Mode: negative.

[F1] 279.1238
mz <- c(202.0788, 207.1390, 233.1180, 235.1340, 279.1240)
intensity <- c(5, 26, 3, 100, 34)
ion <- c(NA, "C13H19O2- (loss of C2O3)", NA, "C14H19O3- (loss of CO2)", "C15H19O5- (precursor)")
-> Composition C15H19O5-; not identified further. Estimated probability 1.00.

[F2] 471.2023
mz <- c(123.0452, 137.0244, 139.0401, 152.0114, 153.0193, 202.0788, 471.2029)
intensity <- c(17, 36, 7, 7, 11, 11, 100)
ion <- c("C7H7O2-", "C7H5O3-", "C7H7O3-", "C7H4O4-•", "C7H5O4-", NA, "C26H31O8- (precursor)")
-> Best ion formula, uncertain: C26H31O8-. Estimated probability 0.70.

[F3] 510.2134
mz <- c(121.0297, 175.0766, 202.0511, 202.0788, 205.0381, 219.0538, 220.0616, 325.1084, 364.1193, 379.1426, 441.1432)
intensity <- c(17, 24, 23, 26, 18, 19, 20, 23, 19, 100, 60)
ion <- c("C7H5O2-", "C11H11O2-", "C11H8NO3-", NA, "C10H7NO4-•", "C11H9NO4-•", "C11H10NO4-", "C19H17O5-", "C21H18NO5-", "C22H21NO5-•", "C23H23NO8-•")
-> Best ion formula, uncertain: C28H32NO8-. Estimated probability 0.52.

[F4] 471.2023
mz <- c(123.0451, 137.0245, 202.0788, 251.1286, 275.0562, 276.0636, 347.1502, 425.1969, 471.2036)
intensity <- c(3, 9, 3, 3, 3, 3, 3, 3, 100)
ion <- c("C7H7O2-", "C7H5O3-", NA, "C14H19O4-", "C14H11O6-", "C14H12O6-•", "C19H23O6-", "C25H29O6- (loss of CH2O2)", "C26H31O8- (precursor)")
-> Best ion formula, uncertain: C26H31O8-. Estimated probability 0.90.

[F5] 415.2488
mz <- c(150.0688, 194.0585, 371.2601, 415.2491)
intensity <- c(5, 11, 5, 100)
ion <- c("C9H10O2-•", "C10H10O4-•", "C24H35O3- (loss of CO2)", "C25H35O5- (precursor)")
-> Ion C25H35O5-, likely [M-H]- of C25H36O5; structure open. Class: Prenol lipids. Estimated probability 0.98.
Chance of each structure for C25H36O5 [M-H]-: 0.21 CC(=CCC1(C)C(=O)C(C)=C(O)C(C(=O)O)=C1C)CCC=C(C)CCC1OC1(C)C; 0.04 COC(=O)C1=C(C)C(C)(CC=C(C)CCC=C(C)CCC2OC2(C)C)C(=O)C=C1O; 0.03 CC1=C2OC3(CC2(C)C(C)=C(C(=O)O)C1=O)C(C)CCC1C(C)(C)C(O)CCC13C; 0.72 not listed

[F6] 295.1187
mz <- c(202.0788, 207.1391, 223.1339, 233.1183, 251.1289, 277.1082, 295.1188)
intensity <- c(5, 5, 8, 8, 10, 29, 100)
ion <- c(NA, "C13H19O2- (loss of C2O4)", "C13H19O3- (loss of C2O3)", "C14H17O3- (loss of CH2O3)", "C14H19O4- (loss of CO2)", "C15H17O5- (loss of H2O)", "C15H19O6- (precursor)")
-> Composition C15H19O6-; not identified further. Estimated probability 1.00.

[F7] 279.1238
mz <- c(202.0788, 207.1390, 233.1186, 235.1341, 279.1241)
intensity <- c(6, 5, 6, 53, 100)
ion <- c(NA, "C13H19O2- (loss of C2O3)", "C14H17O3- (loss of CH2O2)", "C14H19O3- (loss of CO2)", "C15H19O5- (precursor)")
-> Composition C15H19O5-; not identified further. Estimated probability 1.00.

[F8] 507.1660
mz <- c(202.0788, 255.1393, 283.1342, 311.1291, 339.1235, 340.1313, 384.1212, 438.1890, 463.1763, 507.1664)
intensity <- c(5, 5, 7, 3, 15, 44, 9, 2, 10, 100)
ion <- c(NA, "C17H19O2-", "C18H19O3-", "C19H19O4-", "C20H19O5-", "C20H20O5-•", "C21H20O7-•", NA, "C27H27O7- (loss of CO2)", "C28H27O9- (precursor)")
-> Ion C28H27O9-, likely [M-H]- of C28H28O9; structure open. Estimated probability 0.78.

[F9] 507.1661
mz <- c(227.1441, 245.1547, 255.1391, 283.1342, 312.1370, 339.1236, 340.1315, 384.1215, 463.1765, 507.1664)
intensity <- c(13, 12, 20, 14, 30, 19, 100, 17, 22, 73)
ion <- c("C16H19O-", "C16H21O2-", "C17H19O2-", "C18H19O3-", "C19H20O4-•", "C20H19O5-", "C20H20O5-•", "C21H20O7-•", "C27H27O7- (loss of CO2)", "C28H27O9- (precursor)")
-> Ion C28H27O9-, likely [M-H]- of C28H28O9; structure open. Estimated probability 0.75.

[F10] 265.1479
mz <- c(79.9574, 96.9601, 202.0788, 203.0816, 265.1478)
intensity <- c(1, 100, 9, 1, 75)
ion <- c(NA, "HO4S-", NA, NA, "C12H25O4S- (precursor)")
-> Ion C12H25O4S-, likely [M-H]- of C12H26O4S; structure open. Class: Organic sulfuric acids and derivatives. Estimated probability 0.97.
Chance of each structure for C12H26O4S [M-H]-: 0.30 Dodecyl sulfate, CCCCCCCCCCCCOS(=O)(=O)O; 0.05 10-methylundecyl hydrogen sulfate, CC(C)CCCCCCCCCOS(=O)(=O)O; 0.04 2-methylundecyl hydrogen sulfate, CCCCCCCCCC(C)COS(=O)(=O)O; 0.04 4-methylundecyl hydrogen sulfate, CCCCCCCC(C)CCCOS(=O)(=O)O; 0.04 dodecan-6-yl hydrogen sulfate, CCCCCCC(CCCCC)OS(=O)(=O)O; 0.53 not listed

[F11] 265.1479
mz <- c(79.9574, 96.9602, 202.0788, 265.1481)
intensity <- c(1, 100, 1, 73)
ion <- c(NA, "HO4S-", NA, "C12H25O4S- (precursor)")
-> Ion C12H25O4S-, likely [M-H]- of C12H26O4S; structure open. Class: Organic sulfuric acids and derivatives. Estimated probability 0.96.
Chance of each structure for C12H26O4S [M-H]-: 0.30 Dodecyl sulfate, CCCCCCCCCCCCOS(=O)(=O)O; 0.05 10-methylundecyl hydrogen sulfate, CC(C)CCCCCCCCCOS(=O)(=O)O; 0.04 dodecan-5-yl hydrogen sulfate, CCCCCCCC(CCCC)OS(=O)(=O)O; 0.04 2-methylundecyl hydrogen sulfate, CCCCCCCCCC(C)COS(=O)(=O)O; 0.04 dodecan-6-yl hydrogen sulfate, CCCCCCC(CCCCC)OS(=O)(=O)O; 0.53 not listed

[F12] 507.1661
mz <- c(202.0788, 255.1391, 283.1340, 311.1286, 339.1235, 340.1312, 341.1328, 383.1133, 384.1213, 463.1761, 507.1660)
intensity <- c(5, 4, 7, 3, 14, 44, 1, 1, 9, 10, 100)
ion <- c(NA, "C17H19O2-", "C18H19O3-", "C19H19O4-", "C20H19O5-", "C20H20O5-•", NA, NA, "C21H20O7-•", "C27H27O7- (loss of CO2)", "C28H27O9- (precursor)")
-> Ion C28H27O9-, likely [M-H]- of C28H28O9; structure open. Estimated probability 0.78.

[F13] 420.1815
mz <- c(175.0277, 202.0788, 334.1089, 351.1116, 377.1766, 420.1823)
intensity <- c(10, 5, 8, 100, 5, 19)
ion <- c(NA, NA, "C20H16NO4- (loss of C5H10O)", "C20H17NO5-•", "C24H25O4- (loss of HNCO)", "C25H26NO5- (precursor)")
-> Composition C25H26NO5-; not identified further. Estimated probability 0.97.

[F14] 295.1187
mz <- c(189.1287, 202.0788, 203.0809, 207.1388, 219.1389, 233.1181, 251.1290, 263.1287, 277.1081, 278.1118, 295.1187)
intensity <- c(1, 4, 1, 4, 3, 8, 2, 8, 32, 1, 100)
ion <- c(NA, NA, NA, "C13H19O2- (loss of C2O4)", NA, "C14H17O3- (loss of CH2O3)", "C14H19O4- (loss of CO2)", NA, "C15H17O5- (loss of H2O)", NA, "C15H19O6- (precursor)")
-> Composition C15H19O6-; not identified further. Estimated probability 1.00.

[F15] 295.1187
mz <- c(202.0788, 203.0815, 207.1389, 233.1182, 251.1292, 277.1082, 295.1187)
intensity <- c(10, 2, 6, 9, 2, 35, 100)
ion <- c(NA, NA, "C13H19O2- (loss of C2O4)", "C14H17O3- (loss of CH2O3)", "C14H19O4- (loss of CO2)", "C15H17O5- (loss of H2O)", "C15H19O6- (precursor)")
-> Composition C15H19O6-; not identified further. Estimated probability 1.00.

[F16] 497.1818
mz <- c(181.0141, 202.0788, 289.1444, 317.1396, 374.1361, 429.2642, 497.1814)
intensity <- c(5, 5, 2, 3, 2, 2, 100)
ion <- c("C8H5O5-", NA, "C17H21O4-", "C18H21O5-", "C20H22O7-•", NA, "C27H29O9- (precursor)")
-> Best ion formula, uncertain: C27H29O9-. Estimated probability 0.51.

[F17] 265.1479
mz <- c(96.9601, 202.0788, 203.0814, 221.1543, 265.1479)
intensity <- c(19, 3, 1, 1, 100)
ion <- c("HO4S-", NA, NA, NA, "C12H25O4S- (precursor)")
-> Ion C12H25O4S-, likely [M-H]- of C12H26O4S; structure open. Class: Organic sulfuric acids and derivatives. Estimated probability 0.97.
Chance of each structure for C12H26O4S [M-H]-: 0.30 Dodecyl sulfate, CCCCCCCCCCCCOS(=O)(=O)O; 0.70 not listed

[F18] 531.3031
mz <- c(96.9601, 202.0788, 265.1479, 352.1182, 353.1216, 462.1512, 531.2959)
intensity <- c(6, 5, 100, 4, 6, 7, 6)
ion <- c("HO4S-", NA, "C12H25O4S-", NA, NA, NA, NA)
-> Composition C24H51O8S2-; not identified further. Class: Organic sulfuric acids and derivatives. Estimated probability 0.99.

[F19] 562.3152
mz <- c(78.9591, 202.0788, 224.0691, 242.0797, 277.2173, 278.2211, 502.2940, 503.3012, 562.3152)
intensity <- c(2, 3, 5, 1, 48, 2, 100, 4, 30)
ion <- c(NA, NA, "C7H15NO5P-", NA, "C18H29O2-", NA, "C25H45NO7P- (loss of C2H4O2)", NA, "C27H49NO9P- (precursor)")
-> lysophosphatidylcholine; LPC 18:3; C26H48NO7P; [M+HCOO]-. Double-bond position and branching are not determined.

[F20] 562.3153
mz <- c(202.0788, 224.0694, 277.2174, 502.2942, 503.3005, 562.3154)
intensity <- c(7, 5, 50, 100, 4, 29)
ion <- c(NA, "C7H15NO5P-", "C18H29O2-", "C25H45NO7P- (loss of C2H4O2)", NA, "C27H49NO9P- (precursor)")
-> lysophosphatidylcholine; LPC 18:3; C26H48NO7P; [M+HCOO]-. The chain is known only by its carbons and double bonds.
